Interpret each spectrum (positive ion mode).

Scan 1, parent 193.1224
mz 81.070 intensity 4 <C6H9+>
mz 91.054 intensity 9 <C7H7+>
mz 93.070 intensity 4
mz 97.065 intensity 3
mz 105.070 intensity 17 <C8H9+>
mz 107.086 intensity 4
mz 109.065 intensity 3
mz 119.086 intensity 19 <C9H11+>
mz 123.080 intensity 3
mz 131.086 intensity 8 <C10H11+>
mz 133.101 intensity 7 <C10H13+>
mz 147.117 intensity 100 <C11H15+>
mz 149.096 intensity 10 <C10H13O+>
mz 151.112 intensity 3
mz 157.101 intensity 3
mz 165.127 intensity 15 <C11H17O+>
mz 175.112 intensity 22 <C12H15O+>
mz 193.122 intensity 64 <C12H17O2+ precursor>
-> Composition C12H17O2+; not identified further. Retention time: 7.4 min.

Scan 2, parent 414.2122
mz 97.065 intensity 45 <C6H9O+>
mz 99.044 intensity 38 <C5H7O2+>
mz 107.086 intensity 30 <C8H11+>
mz 109.065 intensity 35 <C7H9O+>
mz 123.081 intensity 52
mz 169.086 intensity 32 <C9H13O3+>
mz 245.117 intensity 35
mz 259.133 intensity 45
mz 287.128 intensity 53 <C17H19O4+>
mz 305.139 intensity 51 <C17H21O5+>
mz 315.123 intensity 32 <C18H19O5+>
mz 319.154 intensity 60 <C18H23O5+>
mz 333.134 intensity 39 <C18H21O6+>
mz 337.164 intensity 43 <C18H25O6+>
mz 347.149 intensity 55 <C19H23O6+>
mz 365.159 intensity 100 <C19H25O7+>
mz 379.173 intensity 54
mz 397.186 intensity 43 <C20H29O8+>
-> C20H32NO8+; most likely C20H28O8 as [M+NH4]+. No structure assigned. Retention time: 7.4 min.

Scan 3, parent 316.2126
mz 97.065 intensity 9 <C6H9O+>
mz 109.065 intensity 8 <C7H9O+>
mz 111.044 intensity 14 <C6H7O2+>
mz 113.060 intensity 7 <C6H9O2+>
mz 119.086 intensity 6 <C9H11+>
mz 123.081 intensity 6
mz 137.096 intensity 6
mz 139.075 intensity 7 <C8H11O2+>
mz 149.133 intensity 6 <C11H17+>
mz 165.091 intensity 7 <C10H13O2+>
mz 203.143 intensity 11 <C14H19O+>
mz 213.128 intensity 7 <C15H17O+>
mz 221.154 intensity 22 <C14H21O2+>
mz 231.138 intensity 27 <C15H19O2+>
mz 249.149 intensity 89 <C15H21O3+>
mz 267.159 intensity 100 <C15H23O4+>
mz 281.175 intensity 7 <C16H25O4+>
mz 299.186 intensity 10 <C16H27O5+>
-> Composition C16H30NO5+; not identified further. Retention time: 7.4 min.

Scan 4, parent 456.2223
mz 97.065 intensity 50 <C6H9O+>
mz 99.044 intensity 42 <C5H7O2+>
mz 109.065 intensity 52 <C7H9O+>
mz 123.081 intensity 52
mz 287.128 intensity 34
mz 301.144 intensity 35
mz 315.123 intensity 32
mz 329.139 intensity 50 <C19H21O5+>
mz 343.188 intensity 32
mz 347.149 intensity 59 <C19H23O6+>
mz 357.133 intensity 36 <C20H21O6+>
mz 361.165 intensity 57 <C20H25O6+>
mz 375.142 intensity 45
mz 379.176 intensity 42 <C20H27O7+>
mz 389.156 intensity 66
mz 407.172 intensity 100 <C21H27O8+>
mz 421.179 intensity 50
mz 439.195 intensity 51 <C22H31O9+>
-> Composition C22H34NO9+; not identified further. Retention time: 7.4 min.

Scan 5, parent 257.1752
mz 57.034 intensity 13 <C3H5O+>
mz 81.070 intensity 8 <C6H9+>
mz 95.086 intensity 15 <C7H11+>
mz 97.065 intensity 10 <C6H9O+>
mz 107.086 intensity 12 <C8H11+>
mz 119.086 intensity 11 <C9H11+>
mz 121.101 intensity 17
mz 123.081 intensity 10
mz 125.096 intensity 14 <C8H13O+>
mz 133.101 intensity 8 <C10H13+>
mz 137.096 intensity 8
mz 147.117 intensity 8 <C11H15+>
mz 161.132 intensity 22 <C12H17+>
mz 179.143 intensity 12 <C12H19O+>
mz 193.122 intensity 8 <C12H17O2+>
mz 197.153 intensity 73 <C12H21O2+>
mz 207.138 intensity 12 <C13H19O2+>
mz 225.149 intensity 100 <C13H21O3+>
-> C14H25O4+; most likely C14H24O4 as [M+H]+. No structure assigned. Retention time: 7.4 min.

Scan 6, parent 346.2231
mz 97.065 intensity 30 <C6H9O+>
mz 99.044 intensity 26 <C5H7O2+>
mz 111.044 intensity 22 <C6H7O2+>
mz 113.060 intensity 27 <C6H9O2+>
mz 115.039 intensity 39 <C5H7O3+>
mz 123.081 intensity 22
mz 137.096 intensity 18
mz 153.091 intensity 23 <C9H13O2+>
mz 201.127 intensity 100 <C14H17O+>
mz 219.138 intensity 85 <C14H19O2+>
mz 229.123 intensity 38 <C15H17O2+>
mz 233.154 intensity 29 <C15H21O2+>
mz 237.112 intensity 23
mz 247.133 intensity 86 <C15H19O3+>
mz 265.108 intensity 20
mz 265.145 intensity 39 <C15H21O4+>
mz 279.159 intensity 53 <C16H23O4+>
mz 297.171 intensity 22
-> C17H32NO6+; most likely C17H28O6 as [M+NH4]+. No structure assigned. Retention time: 7.5 min.

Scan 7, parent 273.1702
mz 67.054 intensity 15 <C5H7+>
mz 79.054 intensity 8 <C6H7+>
mz 81.070 intensity 9 <C6H9+>
mz 85.065 intensity 15 <C5H9O+>
mz 97.065 intensity 5 <C6H9O+>
mz 111.044 intensity 33 <C6H7O2+>
mz 115.076 intensity 4
mz 119.086 intensity 5 <C9H11+>
mz 121.101 intensity 20
mz 125.060 intensity 34 <C7H9O2+>
mz 135.117 intensity 24 <C10H15+>
mz 143.070 intensity 4 <C7H11O3+>
mz 145.101 intensity 19 <C11H13+>
mz 163.112 intensity 100 <C11H15O+>
mz 191.107 intensity 17 <C12H15O2+>
mz 195.138 intensity 50 <C12H19O2+>
mz 209.117 intensity 33 <C12H17O3+>
mz 241.144 intensity 17 <C13H21O4+>
-> C14H25O5+; most likely C14H24O5 as [M+H]+. No structure assigned. Retention time: 7.5 min.

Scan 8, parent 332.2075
mz 88.076 intensity 54
mz 95.086 intensity 22 <C7H11+>
mz 97.065 intensity 29 <C6H9O+>
mz 101.060 intensity 24 <C5H9O2+>
mz 109.065 intensity 30 <C7H9O+>
mz 111.044 intensity 25 <C6H7O2+>
mz 113.060 intensity 21 <C6H9O2+>
mz 123.081 intensity 36
mz 141.091 intensity 32 <C8H13O2+>
mz 169.086 intensity 47 <C9H13O3+>
mz 191.106 intensity 28
mz 205.122 intensity 30 <C13H17O2+>
mz 223.133 intensity 41 <C13H19O3+>
mz 233.118 intensity 34 <C14H17O3+>
mz 251.128 intensity 43 <C14H19O4+>
mz 265.144 intensity 100 <C15H21O4+>
mz 270.279 intensity 39
mz 283.154 intensity 24 <C15H23O5+>
-> Composition C16H30NO6+; not identified further. Retention time: 7.5 min.

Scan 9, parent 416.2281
mz 95.086 intensity 48 <C7H11+>
mz 97.065 intensity 91 <C6H9O+>
mz 99.044 intensity 67 <C5H7O2+>
mz 101.060 intensity 43 <C5H9O2+>
mz 109.065 intensity 55 <C7H9O+>
mz 111.044 intensity 39 <C6H7O2+>
mz 111.081 intensity 45 <C7H11O+>
mz 113.060 intensity 60 <C6H9O2+>
mz 123.081 intensity 100
mz 139.075 intensity 41 <C8H11O2+>
mz 153.091 intensity 41 <C9H13O2+>
mz 169.086 intensity 62 <C9H13O3+>
mz 289.144 intensity 44 <C17H21O4+>
mz 307.155 intensity 42 <C17H23O5+>
mz 321.170 intensity 50 <C18H25O5+>
mz 349.165 intensity 55 <C19H25O6+>
mz 367.178 intensity 63
mz 381.193 intensity 46
-> C20H34NO8+; most likely C20H30O8 as [M+NH4]+. No structure assigned. Retention time: 7.5 min.

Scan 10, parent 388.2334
mz 97.065 intensity 23 <C6H9O+>
mz 99.044 intensity 19 <C5H7O2+>
mz 107.049 intensity 29 <C7H7O+>
mz 109.065 intensity 22 <C7H9O+>
mz 111.044 intensity 19 <C6H7O2+>
mz 123.081 intensity 22
mz 153.055 intensity 19 <C8H9O3+>
mz 167.070 intensity 74 <C9H11O3+>
mz 169.086 intensity 29 <C9H13O3+>
mz 191.107 intensity 35 <C12H15O2+>
mz 223.133 intensity 21 <C13H19O3+>
mz 247.133 intensity 21
mz 261.149 intensity 29 <C16H21O3+>
mz 289.143 intensity 100 <C17H21O4+>
mz 303.159 intensity 32 <C18H23O4+>
mz 321.170 intensity 97 <C18H25O5+>
mz 339.144 intensity 24
mz 353.197 intensity 21 <C19H29O6+>
-> C19H34NO7+; most likely C19H30O7 as [M+NH4]+. No structure assigned. Retention time: 7.6 min.

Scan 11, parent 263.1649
mz 95.050 intensity 10 <C6H7O+>
mz 119.086 intensity 13 <C9H11+>
mz 121.101 intensity 11
mz 123.081 intensity 19
mz 145.102 intensity 13 <C11H13+>
mz 157.101 intensity 12 <C12H13+>
mz 175.112 intensity 14 <C12H15O+>
mz 185.132 intensity 11 <C14H17+>
mz 189.091 intensity 18 <C12H13O2+>
mz 189.127 intensity 12 <C13H17O+>
mz 203.107 intensity 34 <C13H15O2+>
mz 203.143 intensity 19 <C14H19O+>
mz 205.123 intensity 12 <C13H17O2+>
mz 221.154 intensity 27 <C14H21O2+>
mz 231.102 intensity 22
mz 245.117 intensity 11
mz 245.154 intensity 20 <C16H21O2+>
mz 263.165 intensity 100 <C16H23O3+ precursor>
-> Composition C16H23O3+; not identified further. Retention time: 7.6 min.

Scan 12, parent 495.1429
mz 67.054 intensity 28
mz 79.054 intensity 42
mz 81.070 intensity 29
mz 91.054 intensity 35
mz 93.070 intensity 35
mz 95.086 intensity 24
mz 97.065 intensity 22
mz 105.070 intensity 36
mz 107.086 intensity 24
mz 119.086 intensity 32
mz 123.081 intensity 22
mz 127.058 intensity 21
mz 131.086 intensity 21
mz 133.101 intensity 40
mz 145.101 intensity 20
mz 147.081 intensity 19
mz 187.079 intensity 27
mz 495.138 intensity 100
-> Unknown. Retention time: 7.6 min.

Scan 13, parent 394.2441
mz 55.055 intensity 24 <C4H7+>
mz 59.049 intensity 29 <C3H7O+>
mz 69.070 intensity 26 <C5H9+>
mz 71.049 intensity 29 <C4H7O+>
mz 85.065 intensity 24 <C5H9O+>
mz 95.086 intensity 30 <C7H11+>
mz 97.065 intensity 100 <C6H9O+>
mz 99.044 intensity 99 <C5H7O2+>
mz 101.060 intensity 47 <C5H9O2+>
mz 111.081 intensity 41 <C7H11O+>
mz 113.060 intensity 57 <C6H9O2+>
mz 115.075 intensity 23 <C6H11O2+>
mz 123.081 intensity 47
mz 131.070 intensity 23 <C6H11O3+>
mz 157.086 intensity 22 <C8H13O3+>
mz 345.170 intensity 24
mz 359.187 intensity 34
mz 377.196 intensity 37
-> C18H36NO8+; most likely C18H32O8 as [M+NH4]+. No structure assigned. Retention time: 7.6 min.

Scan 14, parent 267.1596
mz 95.086 intensity 26 <C7H11+>
mz 109.065 intensity 57 <C7H9O+>
mz 109.101 intensity 23 <C8H13+>
mz 113.060 intensity 24 <C6H9O2+>
mz 119.086 intensity 25 <C9H11+>
mz 121.101 intensity 47
mz 123.081 intensity 100
mz 139.075 intensity 26 <C8H11O2+>
mz 163.112 intensity 23 <C11H15O+>
mz 169.086 intensity 67 <C9H13O3+>
mz 189.127 intensity 31 <C13H17O+>
mz 207.101 intensity 24 <C12H15O3+>
mz 207.138 intensity 49 <C13H19O2+>
mz 209.117 intensity 25 <C12H17O3+>
mz 231.138 intensity 26 <C15H19O2+>
mz 235.133 intensity 29 <C14H19O3+>
mz 249.149 intensity 38 <C15H21O3+>
mz 267.159 intensity 62 <C15H23O4+ precursor>
-> Composition C15H23O4+; not identified further. Retention time: 7.7 min.

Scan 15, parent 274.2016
mz 57.034 intensity 6 <C3H5O+>
mz 95.049 intensity 6 <C6H7O+>
mz 101.060 intensity 6 <C5H9O2+>
mz 109.065 intensity 16 <C7H9O+>
mz 111.044 intensity 6 <C6H7O2+>
mz 111.081 intensity 6 <C7H11O+>
mz 113.060 intensity 13 <C6H9O2+>
mz 151.112 intensity 6
mz 161.132 intensity 8 <C12H17+>
mz 179.143 intensity 7 <C12H19O+>
mz 193.122 intensity 9 <C12H17O2+>
mz 197.153 intensity 21 <C12H21O2+>
mz 207.138 intensity 27 <C13H19O2+>
mz 221.117 intensity 5
mz 225.149 intensity 100 <C13H21O3+>
mz 239.128 intensity 12
mz 239.164 intensity 14 <C14H23O3+>
mz 257.138 intensity 6
-> Composition C14H28NO4+; not identified further. Retention time: 7.7 min.

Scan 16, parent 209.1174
mz 84.960 intensity 39
mz 93.070 intensity 21 <C7H9+>
mz 97.065 intensity 33 <C6H9O+>
mz 107.086 intensity 26 <C8H11+>
mz 113.060 intensity 22 <C6H9O2+>
mz 121.101 intensity 38
mz 123.081 intensity 19
mz 125.060 intensity 33 <C7H9O2+>
mz 135.117 intensity 28 <C10H15+>
mz 139.112 intensity 26 <C9H15O+>
mz 143.997 intensity 19
mz 145.101 intensity 31 <C11H13+>
mz 149.096 intensity 50 <C10H13O+>
mz 163.112 intensity 65 <C11H15O+>
mz 167.107 intensity 43 <C10H15O2+>
mz 181.122 intensity 23 <C11H17O2+>
mz 191.106 intensity 71 <C12H15O2+>
mz 209.117 intensity 100 <C12H17O3+ precursor>
-> Composition C12H17O3+; not identified further. Retention time: 7.7 min.

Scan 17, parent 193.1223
mz 81.070 intensity 17 <C6H9+>
mz 93.070 intensity 8 <C7H9+>
mz 95.086 intensity 17 <C7H11+>
mz 105.070 intensity 13 <C8H9+>
mz 107.086 intensity 12 <C8H11+>
mz 109.065 intensity 11 <C7H9O+>
mz 119.086 intensity 14 <C9H11+>
mz 121.101 intensity 8
mz 123.081 intensity 10
mz 123.117 intensity 8 <C9H15+>
mz 129.020 intensity 8
mz 133.101 intensity 17 <C10H13+>
mz 135.080 intensity 8 <C9H11O+>
mz 147.117 intensity 39 <C11H15+>
mz 151.112 intensity 15 <C10H15O+>
mz 165.127 intensity 100 <C11H17O+>
mz 175.112 intensity 15 <C12H15O+>
mz 193.122 intensity 88 <C12H17O2+ precursor>
-> Composition C12H17O2+; not identified further. Retention time: 7.8 min.

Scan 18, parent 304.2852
mz 56.050 intensity 4 <C3H6N+>
mz 57.070 intensity 3 <C4H9+>
mz 58.065 intensity 4 <C3H8N+>
mz 71.086 intensity 2 <C5H11+>
mz 74.060 intensity 7 <C3H8NO+>
mz 88.076 intensity 5 <C4H10NO+>
mz 101.060 intensity 2 <C5H9O2+>
mz 113.060 intensity 26 <C6H9O2+>
mz 118.086 intensity 3 <C5H12NO2+>
mz 122.081 intensity 7 <C4H12NO3+>
mz 127.075 intensity 3 <C7H11O2+>
mz 169.086 intensity 3
mz 185.117 intensity 2
mz 209.154 intensity 2
mz 255.159 intensity 3
mz 256.263 intensity 29 <C16H34NO+>
mz 286.274 intensity 2 <C17H36NO2+>
mz 304.285 intensity 100 <C17H38NO3+ precursor>
-> Composition C17H38NO3+; not identified further. Retention time: 7.8 min.

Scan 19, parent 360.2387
mz 95.086 intensity 18 <C7H11+>
mz 97.065 intensity 39 <C6H9O+>
mz 99.044 intensity 39 <C5H7O2+>
mz 101.060 intensity 16 <C5H9O2+>
mz 109.065 intensity 24 <C7H9O+>
mz 111.044 intensity 19 <C6H7O2+>
mz 113.060 intensity 21 <C6H9O2+>
mz 121.101 intensity 18
mz 123.080 intensity 33
mz 137.096 intensity 17
mz 233.154 intensity 19 <C15H21O2+>
mz 247.170 intensity 17 <C16H23O2+>
mz 251.164 intensity 19 <C15H23O3+>
mz 265.180 intensity 37 <C16H25O3+>
mz 275.164 intensity 100 <C17H23O3+>
mz 293.174 intensity 34 <C17H25O4+>
mz 307.191 intensity 47 <C18H27O4+>
mz 325.201 intensity 17 <C18H29O5+>
-> C18H34NO6+; most likely C18H30O6 as [M+NH4]+. No structure assigned. Retention time: 7.8 min.

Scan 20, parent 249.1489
mz 59.049 intensity 73 <C3H7O+>
mz 84.960 intensity 18
mz 111.044 intensity 18 <C6H7O2+>
mz 119.086 intensity 21 <C9H11+>
mz 123.081 intensity 19
mz 133.101 intensity 19 <C10H13+>
mz 143.997 intensity 19
mz 161.096 intensity 19 <C11H13O+>
mz 175.075 intensity 18 <C11H11O2+>
mz 175.112 intensity 22 <C12H15O+>
mz 189.091 intensity 31 <C12H13O2+>
mz 189.127 intensity 46 <C13H17O+>
mz 203.143 intensity 22 <C14H19O+>
mz 217.086 intensity 27
mz 217.122 intensity 22 <C14H17O2+>
mz 221.154 intensity 23 <C14H21O2+>
mz 231.138 intensity 39 <C15H19O2+>
mz 249.149 intensity 100 <C15H21O3+ precursor>
-> Composition C15H21O3+; not identified further. Retention time: 7.8 min.

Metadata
Listed for the study as a whole: environmental samples, Synechococcus
MS platform: Q Exactive
Study design: An interlaboratory ring trial of non-targeted LC-MS/MS for dissolved organic matter. Seawater DOM extract was mixed with different proportions of Synechococcus algal extract and compared with an algae-only sample and a process blank with standards.
This injection: material: marine DOM extract only; method: positive mode, Q Exactive, MS2 DDA
Dataset: DOM LCMS Interlab Ring Trial - Lab 2
MassIVE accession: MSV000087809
